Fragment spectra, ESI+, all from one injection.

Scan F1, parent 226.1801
* 226.180:1.000 "C13H24NO2+ precursor"
* 180.174:0.845 "C12H22N+"
* 90.977:0.441
* 163.148:0.332 "C12H19+"
* 81.070:0.321 "C6H9+"
* 95.086:0.305 "C7H11+"
* 83.086:0.302 "C6H11+"
* 107.086:0.295 "C8H11+"
* 69.070:0.151 "C5H9+"
* 97.101:0.136 "C7H13+"
* 121.101:0.099 "C9H13+"
* 55.055:0.091 "C4H7+"
* 173.133:0.084 "C13H17+"
* 208.169:0.079 "C13H22NO+"
* 67.055:0.074 "C5H7+"
* 97.064:0.066 "C6H9O+"
* 93.070:0.060 "C7H9+"
* 124.112:0.057 "C8H14N+"
* 60.995:0.055
Assignment: Composition C13H24NO2+; not identified further. RT 4.3 min.

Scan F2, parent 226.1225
* 91.054:1.000 "C7H7+"
* 90.977:0.133
* 226.122:0.109 "C15H16NO+ precursor"
* 181.101:0.088 "C14H13+"
* 148.075:0.086 "C9H10NO+"
Assignment: Composition C15H16NO+; not identified further. RT 5.0 min.

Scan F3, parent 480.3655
* 480.364:1.000 "C26H51NNaO5+ precursor"
* 292.224:0.229 "C16H31NNaO2+"
* 108.131:0.036
* 345.165:0.035
* 201.911:0.032
* 87.025:0.031
Assignment: Composition C26H51NNaO5+; not identified further. RT 7.4 min.

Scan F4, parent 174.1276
* 174.127:1.000 "C12H16N+ precursor"
* 132.081:0.263 "C9H10N+"
* 151.940:0.175
* 118.145:0.044
* 159.105:0.043 "C11H13N+•"
Assignment: Ion C12H16N+, likely [M+H]+ of C12H15N; structure open. RT 9.4 min.
Possible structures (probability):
6-methyl-7-propan-2-yl-3H-indole, Cc1ccc2c(c1C(C)C)N=CC2 as [M+H]+ 0.16
Pentedrone, CCCC(NC)C(=O)c1ccccc1 as [M+H-H2O]+ 0.04
none of these 0.80

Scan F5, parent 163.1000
* 163.097:1.000 "C8H11N4+ precursor"
* 122.071:0.302 "C6H8N3+"
* 123.092:0.105 "C7H11N2+"
* 122.096:0.100
* 140.082:0.098
* 82.029:0.091
* 113.964:0.091
* 136.086:0.068 "C7H10N3+"
* 121.075:0.062 "C7H9N2+"
* 100.039:0.058
* 135.091:0.047
* 123.055:0.040
* 123.066:0.025 "C5H7N4+"
* 141.065:0.025
* 121.088:0.020
* 120.081:0.020
* 140.972:0.019
* 123.078:0.019
* 131.974:0.018
* 148.099:0.017
* 135.102:0.014
* 123.012:0.013
Assignment: Composition C8H11N4+; not identified further. RT 11.7 min.

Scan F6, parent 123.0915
* 123.091:1.000 "C7H11N2+ precursor"
* 82.065:0.025 "C5H8N+"
* 107.073:0.013 "C7H9N+•"
* 83.060:0.013 "C4H7N2+"
* 107.060:0.007 "C6H7N2+"
Assignment: Composition C7H11N2+; not identified further. RT 11.7 min.

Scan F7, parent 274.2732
* 274.274:1.000 "C16H36NO2+ precursor"
* 88.076:0.065 "C4H10NO+"
* 106.086:0.036 "C4H12NO2+"
* 218.264:0.034
* 250.827:0.030
* 148.975:0.025
* 102.091:0.024 "C5H12NO+"
* 162.180:0.024
Assignment: Composition C16H36NO2+; not identified further. RT 11.9 min.
Possible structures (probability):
Palmitic acid, CCCCCCCCCCCCCCCC(=O)O as [M+NH4]+ 0.30
Lauryldiethanolamine, CCCCCCCCCCCCN(CCO)CCO as [M+H]+ 0.30
none of these 0.40

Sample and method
Acquired on: Q Exactive
Run type: blank
Method: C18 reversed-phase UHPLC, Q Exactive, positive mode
Title: SEED - Rat Cecum
Tags: SEED, CMI, rat, cecum
